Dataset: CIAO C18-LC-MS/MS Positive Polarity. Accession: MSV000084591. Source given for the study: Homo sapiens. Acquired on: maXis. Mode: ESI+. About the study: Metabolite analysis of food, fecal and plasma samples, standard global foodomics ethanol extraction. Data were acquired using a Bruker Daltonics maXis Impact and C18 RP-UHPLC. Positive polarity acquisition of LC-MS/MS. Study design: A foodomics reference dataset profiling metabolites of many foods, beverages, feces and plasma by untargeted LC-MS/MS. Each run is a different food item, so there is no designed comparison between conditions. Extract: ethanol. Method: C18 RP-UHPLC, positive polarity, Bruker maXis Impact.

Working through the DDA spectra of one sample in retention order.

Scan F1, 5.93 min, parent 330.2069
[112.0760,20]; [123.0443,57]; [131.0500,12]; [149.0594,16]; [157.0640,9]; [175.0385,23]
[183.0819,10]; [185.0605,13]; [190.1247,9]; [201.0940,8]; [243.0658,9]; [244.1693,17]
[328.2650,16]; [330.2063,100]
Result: Composition C20H28NO3+; not identified further. Estimated probability 0.96.
Fragment ions: 112.0760 = C6H10NO+; 131.0500 = C9H7O+; 149.0594 = C9H9O2+; 175.0385 = C10H7O3+; 183.0819 = C13H11O+; 185.0605 = C12H9O2+; 244.1693 = C16H22NO+; 330.2063 = C20H28NO3+ precursor

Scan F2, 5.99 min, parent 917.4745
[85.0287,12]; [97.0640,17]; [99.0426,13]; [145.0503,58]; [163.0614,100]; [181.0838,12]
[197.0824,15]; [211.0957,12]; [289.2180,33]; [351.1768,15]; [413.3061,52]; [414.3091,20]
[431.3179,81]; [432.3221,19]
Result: Composition C45H73O19+; not identified further. Estimated probability 0.98.
Fragment ions: 85.0287 = C4H5O2+; 145.0503 = C6H9O4+; 163.0614 = C6H11O5+; 289.2180 = C19H29O2+; 351.1768 = C26H23O+; 413.3061 = C27H41O3+; 431.3179 = C27H43O4+
Candidates for C45H72O19 [M+H]+, with the chance of each: C=C1CCC2(OC1)OC1CC3C4CCC5CC(OC6OC(CO)C(OC7OC(CO)C(O)C(O)C7OC7OC(CO)C(O)C(O)C7O)C(O)C6O)C(O)CC5(C)C4CCC3(C)C1C2C 7%; C=C(CCC1=C(C)C2C(CC3C4CCC5CC(OC6OC(CO)C(O)C(O)C6OC6OC(CO)C(O)C(O)C6O)C(O)CC5(C)C4CCC32C)O1)COC1OC(CO)C(O)C(O)C1O 4%; other 89%

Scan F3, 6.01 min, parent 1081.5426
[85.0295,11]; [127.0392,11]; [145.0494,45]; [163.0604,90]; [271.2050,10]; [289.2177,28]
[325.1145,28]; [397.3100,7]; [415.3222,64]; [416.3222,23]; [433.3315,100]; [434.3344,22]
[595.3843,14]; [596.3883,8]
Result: Composition C51H85O24+; not identified further. Likely class: Steroids and steroid derivatives. Estimated probability 0.99.
Fragment ions: 85.0295 = C4H5O2+; 127.0392 = C6H7O3+; 145.0494 = C6H9O4+; 163.0604 = C6H11O5+; 289.2177 = C19H29O2+; 325.1145 = C12H21O10+; 397.3100 = C27H41O2+; 415.3222 = C27H43O3+; 433.3315 = C27H45O4+; 595.3843 = C33H55O9+

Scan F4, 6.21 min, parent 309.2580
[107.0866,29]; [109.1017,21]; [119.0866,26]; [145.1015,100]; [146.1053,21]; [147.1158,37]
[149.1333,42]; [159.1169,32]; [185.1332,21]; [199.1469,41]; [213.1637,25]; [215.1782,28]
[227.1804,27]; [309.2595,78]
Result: Composition C23H33+; not identified further. Possibly formed in the source. Estimated probability 0.98.
Fragment ions: 107.0866 = C8H11+; 109.1017 = C8H13+; 119.0866 = C9H11+; 145.1015 = C11H13+; 149.1333 = C11H17+; 159.1169 = C12H15+; 185.1332 = C14H17+; 213.1637 = C16H21+; 227.1804 = C17H23+; 309.2595 = C23H33+ precursor

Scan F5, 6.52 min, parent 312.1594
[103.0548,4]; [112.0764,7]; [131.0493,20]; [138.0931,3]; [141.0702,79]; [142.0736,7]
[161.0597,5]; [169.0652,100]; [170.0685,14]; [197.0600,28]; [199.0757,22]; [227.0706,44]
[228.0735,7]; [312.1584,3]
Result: Composition C19H22NO3+; not identified further. Likely class: Benzodioxoles. Estimated probability 1.00.
Fragment ions: 103.0548 = C8H7+; 112.0764 = C6H10NO+; 131.0493 = C9H7O+; 141.0702 = C11H9+; 161.0597 = C10H9O2+; 169.0652 = C12H9O+; 197.0600 = C13H9O2+; 199.0757 = C13H11O2+; 227.0706 = C14H11O3+; 312.1584 = C19H22NO3+ precursor

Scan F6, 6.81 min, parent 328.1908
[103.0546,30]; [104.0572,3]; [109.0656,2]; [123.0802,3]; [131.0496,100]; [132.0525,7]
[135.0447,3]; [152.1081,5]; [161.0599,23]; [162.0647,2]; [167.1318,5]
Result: Composition C20H26NO3+; not identified further. Likely class: Benzodioxoles. Estimated probability 1.00.
Fragment ions: 103.0546 = C8H7+; 131.0496 = C9H7O+; 152.1081 = C9H14NO+; 161.0599 = C10H9O2+

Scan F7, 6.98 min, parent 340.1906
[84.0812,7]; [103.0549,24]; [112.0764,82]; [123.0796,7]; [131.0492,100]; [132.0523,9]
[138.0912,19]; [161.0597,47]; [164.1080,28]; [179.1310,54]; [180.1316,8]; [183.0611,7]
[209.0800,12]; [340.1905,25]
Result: Composition C21H26NO3+; not identified further. Likely class: Benzodioxoles. Estimated probability 0.99.
Fragment ions: 84.0812 = C5H10N+; 103.0549 = C8H7+; 112.0764 = C6H10NO+; 131.0492 = C9H7O+; 138.0912 = C8H12NO+; 161.0597 = C10H9O2+; 164.1080 = C10H14NO+; 179.1310 = C11H17NO+•; 340.1905 = C21H26NO3+ precursor

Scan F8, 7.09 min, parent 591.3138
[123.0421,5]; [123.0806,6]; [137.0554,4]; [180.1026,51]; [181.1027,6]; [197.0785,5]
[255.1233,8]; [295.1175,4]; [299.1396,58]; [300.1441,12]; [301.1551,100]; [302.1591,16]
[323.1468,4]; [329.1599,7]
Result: No annotation.

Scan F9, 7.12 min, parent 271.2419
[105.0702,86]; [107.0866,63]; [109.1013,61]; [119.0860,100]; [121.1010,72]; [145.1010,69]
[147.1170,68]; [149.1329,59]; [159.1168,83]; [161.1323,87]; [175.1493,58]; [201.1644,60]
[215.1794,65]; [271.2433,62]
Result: Composition C20H31+; not identified further. Estimated probability 1.00.
Fragment ions: 105.0702 = C8H9+; 107.0866 = C8H11+; 109.1013 = C8H13+; 119.0860 = C9H11+; 121.1010 = C9H13+; 145.1010 = C11H13+; 147.1170 = C11H15+; 149.1329 = C11H17+; 159.1168 = C12H15+; 161.1323 = C12H17+; 175.1493 = C13H19+; 201.1644 = C15H21+; 215.1794 = C16H23+; 271.2433 = C20H31+ precursor

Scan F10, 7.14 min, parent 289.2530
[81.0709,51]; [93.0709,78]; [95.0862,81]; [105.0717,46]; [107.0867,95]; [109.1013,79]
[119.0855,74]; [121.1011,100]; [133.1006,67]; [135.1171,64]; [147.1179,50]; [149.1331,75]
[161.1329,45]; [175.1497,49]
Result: Composition C20H33O+; not identified further. Estimated probability 1.00.
Fragment ions: 81.0709 = C6H9+; 93.0709 = C7H9+; 95.0862 = C7H11+; 107.0867 = C8H11+; 109.1013 = C8H13+; 119.0855 = C9H11+; 121.1011 = C9H13+; 133.1006 = C10H13+; 135.1171 = C10H15+; 147.1179 = C11H15+; 149.1331 = C11H17+; 161.1329 = C12H17+

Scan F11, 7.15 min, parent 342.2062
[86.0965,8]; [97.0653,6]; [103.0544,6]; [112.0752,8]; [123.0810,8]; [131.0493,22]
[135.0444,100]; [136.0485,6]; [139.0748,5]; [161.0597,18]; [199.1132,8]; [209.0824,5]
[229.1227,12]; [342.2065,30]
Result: [M+H]+ of C21H27NO3. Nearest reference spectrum Pipernonaline, O=C(C=CCCCCC=Cc1ccc2c(c1)OCO2)N1CCCCC1; the fit is partial, so an isomer is as likely. Belongs to Organoheterocyclic compounds > Benzodioxoles.
Fragment ions: 86.0965 = C5H12N+; 103.0544 = C8H7+; 112.0752 = C6H10NO+; 131.0493 = C9H7O+; 135.0444 = C8H7O2+; 161.0597 = C10H9O2+; 199.1132 = C14H15O+; 229.1227 = C15H17O2+; 342.2065 = C21H28NO3+ precursor

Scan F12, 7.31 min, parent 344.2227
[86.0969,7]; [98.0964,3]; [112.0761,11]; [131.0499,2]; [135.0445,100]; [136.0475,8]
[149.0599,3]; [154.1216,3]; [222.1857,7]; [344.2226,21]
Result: Piperolein B, C21H29NO3, [M+H]+, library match (level 2). SMILES O=C(CCCCCCC=Cc1ccc2c(c1)OCO2)N1CCCCC1. Compound class: Organoheterocyclic compounds / Benzodioxoles.
Fragment ions: 86.0969 = C5H12N+ (*N1CCCCC1); 98.0964 = C6H12N+; 112.0761 = C6H10NO+ (*C(=O)N1CCCCC1); 131.0499 = C9H7O+; 135.0445 = C8H7O2+; 222.1857 = C14H24NO+ (*C=CCCCCCCC(=O)N1CCCCC1); 344.2226 = C21H30NO3+ precursor

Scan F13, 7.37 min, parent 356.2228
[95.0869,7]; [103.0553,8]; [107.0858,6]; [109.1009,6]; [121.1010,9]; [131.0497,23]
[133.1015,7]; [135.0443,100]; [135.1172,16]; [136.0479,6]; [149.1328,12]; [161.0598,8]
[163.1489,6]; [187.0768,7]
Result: Composition C22H30NO3+; not identified further. Likely class: Benzodioxoles. Estimated probability 1.00.
Fragment ions: 103.0553 = C8H7+; 107.0858 = C8H11+; 109.1009 = C8H13+; 121.1010 = C9H13+; 131.0497 = C9H7O+; 133.1015 = C10H13+; 135.0443 = C8H7O2+; 135.1172 = C10H15+; 149.1328 = C11H17+; 161.0598 = C10H9O2+; 163.1489 = C12H19+; 187.0768 = C12H11O2+

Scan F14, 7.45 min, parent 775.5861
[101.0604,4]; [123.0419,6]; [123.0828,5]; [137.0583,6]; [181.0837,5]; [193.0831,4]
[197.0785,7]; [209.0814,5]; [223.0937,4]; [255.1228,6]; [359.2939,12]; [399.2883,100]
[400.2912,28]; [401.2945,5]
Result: Composition C48H80NaO6+; not identified further. Estimated probability 1.00.
Fragment ions: 181.0837 = C8H14NaO3+; 223.0937 = C10H16NaO4+; 399.2883 = C24H40NaO3+

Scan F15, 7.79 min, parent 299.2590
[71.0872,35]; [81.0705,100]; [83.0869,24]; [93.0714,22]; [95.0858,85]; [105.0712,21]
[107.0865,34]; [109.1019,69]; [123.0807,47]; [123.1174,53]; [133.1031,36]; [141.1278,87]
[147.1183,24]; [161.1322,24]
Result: Composition C18H35O3+; not identified further. Likely class: Fatty Acyls. Estimated probability 1.00.
Fragment ions: 81.0705 = C6H9+; 95.0858 = C7H11+; 105.0712 = C8H9+; 107.0865 = C8H11+; 109.1019 = C8H13+; 123.1174 = C9H15+; 141.1278 = C9H17O+; 161.1322 = C12H17+

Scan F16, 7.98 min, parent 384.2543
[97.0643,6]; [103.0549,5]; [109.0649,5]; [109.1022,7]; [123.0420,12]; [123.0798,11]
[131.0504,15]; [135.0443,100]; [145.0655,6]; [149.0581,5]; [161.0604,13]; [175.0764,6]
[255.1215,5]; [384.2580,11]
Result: [M+H]+ of C24H33NO3. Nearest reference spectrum guineensine, C(CC=Cc1ccc2c(c1)OCO2)CCCCC=CC=CC(=O)NCC(C)C; the fit is partial, so an isomer is as likely. Branching and double-bond position are not determined by this spectrum.
Fragment ions: 103.0549 = C8H7+; 131.0504 = C9H7O+; 135.0443 = C8H7O2+; 145.0655 = C10H9O+; 161.0604 = C10H9O2+; 175.0764 = C11H11O2+; 384.2580 = C24H34NO3+ precursor
